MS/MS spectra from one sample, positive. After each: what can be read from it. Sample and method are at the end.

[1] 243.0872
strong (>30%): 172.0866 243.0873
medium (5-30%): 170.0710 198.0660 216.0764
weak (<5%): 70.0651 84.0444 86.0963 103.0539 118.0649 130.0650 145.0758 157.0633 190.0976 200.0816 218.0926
Level 2: lumichrome | C12H10N4O2 | [M+H]+ | Cc1cc2nc3nc(O)nc(O)c3nc2cc1C. Class: Organoheterocyclic compounds / Pteridines and derivatives. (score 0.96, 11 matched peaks). Eluted at 3.0 min.
Fragment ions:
- m/z 103.0539 C8H7+
- m/z 118.0649 C8H8N+
- m/z 130.0650 C9H8N+
- m/z 145.0758 C9H9N2+ loss of C3H2N2O2
- m/z 170.0710 C10H8N3+ loss of C2H3NO2
- m/z 172.0866 C10H10N3+ loss of C2HNO2
- m/z 198.0660 C11H8N3O+ loss of CH3NO
- m/z 200.0816 C11H10N3O+ loss of HNCO
- m/z 216.0764 C11H10N3O2+ loss of HCN
- m/z 243.0873 C12H11N4O2+ (precursor)

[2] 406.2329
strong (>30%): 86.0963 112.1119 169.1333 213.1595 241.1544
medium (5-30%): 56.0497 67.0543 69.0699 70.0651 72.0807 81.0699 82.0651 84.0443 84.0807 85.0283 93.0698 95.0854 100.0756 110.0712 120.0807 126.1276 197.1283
Ion C21H32N3O5+, likely [M+H]+ of C21H31N3O5; structure open. Eluted at 3.0 min.
Fragment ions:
- m/z 56.0497 C3H6N+
- m/z 67.0543 C5H7+
- m/z 69.0699 C5H9+
- m/z 70.0651 C4H8N+
- m/z 72.0807 C4H10N+
- m/z 81.0699 C6H9+
- m/z 82.0651 C5H8N+
- m/z 84.0443 C4H6NO+
- m/z 84.0807 C5H10N+
- m/z 85.0283 C4H5O2+
- m/z 86.0963 C5H12N+
- m/z 93.0698 C7H9+
- m/z 95.0854 C7H11+
- m/z 100.0756 C5H10NO+
- m/z 110.0712 C5H8N3+
- m/z 112.1119 C7H14N+
- m/z 120.0807 C8H10N+
- m/z 126.1276 C8H16N+
- m/z 169.1333 C9H17N2O+
- m/z 197.1283 C10H17N2O2+
- m/z 213.1595 C11H21N2O2+
- m/z 241.1544 C12H21N2O3+

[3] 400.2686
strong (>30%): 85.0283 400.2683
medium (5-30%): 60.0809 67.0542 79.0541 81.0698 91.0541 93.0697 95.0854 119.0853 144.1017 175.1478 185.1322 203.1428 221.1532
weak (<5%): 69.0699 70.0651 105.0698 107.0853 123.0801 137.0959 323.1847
Lipid: CAR 14:2;O2 (C21H37NO6, [M+H]+). Only the carbons, unsaturation and extra oxygens of the chain are known. Eluted at 3.0 min.
Fragment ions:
- m/z 60.0809 C3H10N+
- m/z 67.0542 C5H7+
- m/z 69.0699 C5H9+
- m/z 70.0651 C4H8N+
- m/z 79.0541 C6H7+
- m/z 81.0698 C6H9+
- m/z 85.0283 C4H5O2+
- m/z 91.0541 C7H7+
- m/z 93.0697 C7H9+
- m/z 95.0854 C7H11+
- m/z 105.0698 C8H9+
- m/z 107.0853 C8H11+
- m/z 119.0853 C9H11+
- m/z 123.0801 C8H11O+
- m/z 137.0959 C9H13O+
- m/z 144.1017 C7H14NO2+
- m/z 175.1478 C13H19+
- m/z 185.1322 C14H17+
- m/z 203.1428 C14H19O+
- m/z 221.1532 C14H21O2+
- m/z 323.1847 C18H27O5+ loss of C3H11NO
- m/z 400.2683 C21H38NO6+ (precursor)

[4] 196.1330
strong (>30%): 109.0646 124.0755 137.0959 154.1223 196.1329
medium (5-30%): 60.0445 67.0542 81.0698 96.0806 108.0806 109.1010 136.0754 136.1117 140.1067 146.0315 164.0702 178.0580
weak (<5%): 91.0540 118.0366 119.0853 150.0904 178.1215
Composition C11H18NO2+; not identified further. Eluted at 3.0 min.
Fragment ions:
- m/z 60.0445 C2H6NO+
- m/z 67.0542 C5H7+
- m/z 81.0698 C6H9+
- m/z 91.0540 C7H7+
- m/z 96.0806 C6H10N+
- m/z 108.0806 C7H10N+ loss of C4H8O2
- m/z 109.0646 C7H9O+ loss of C4H9NO
- m/z 109.1010 C8H13+ loss of C3H5NO2
- m/z 119.0853 C9H11+ loss of C2H7NO2
- m/z 124.0755 C7H10NO+ loss of C4H8O
- m/z 136.0754 C8H10NO+ loss of C3H8O
- m/z 136.1117 C9H14N+ loss of C2H4O2
- m/z 137.0959 C9H13O+ loss of C2H5NO
- m/z 140.1067 C8H14NO+ loss of C3H4O
- m/z 150.0904 C9H12NO+ loss of C2H6O
- m/z 154.1223 C9H16NO+ loss of C2H2O
- m/z 196.1329 C11H18NO2+ (precursor)

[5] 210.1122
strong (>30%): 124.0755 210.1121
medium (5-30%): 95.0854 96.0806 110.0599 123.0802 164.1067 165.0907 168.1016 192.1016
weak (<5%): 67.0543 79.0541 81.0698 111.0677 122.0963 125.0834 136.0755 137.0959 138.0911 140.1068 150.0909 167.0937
Ion C11H16NO3+, likely [M+H]+ of C11H15NO3; structure open. Eluted at 3.0 min.
Fragment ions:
- m/z 67.0543 C5H7+
- m/z 95.0854 C7H11+
- m/z 96.0806 C6H10N+
- m/z 110.0599 C6H8NO+
- m/z 122.0963 C8H12N+ loss of C3H4O3
- m/z 123.0802 C8H11O+ loss of C3H5NO2
- m/z 124.0755 C7H10NO+ loss of C4H6O2
- m/z 164.1067 C10H14NO+ loss of CH2O2
- m/z 165.0907 C10H13O2+ loss of CH3NO
- m/z 168.1016 C9H14NO2+ loss of C2H2O
- m/z 192.1016 C11H14NO2+ loss of H2O
- m/z 210.1121 C11H16NO3+ (precursor)

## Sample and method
Species: Mus musculus
Instrument: Q Exactive
Sample metadata: method: reverse phase C8, positive ESI, Q Exactive Plus, ddMS2; treatment: uninfected control; time: 89 days post infection; material: colon contents
Project: Mice GIMap Large-Intestine Positive
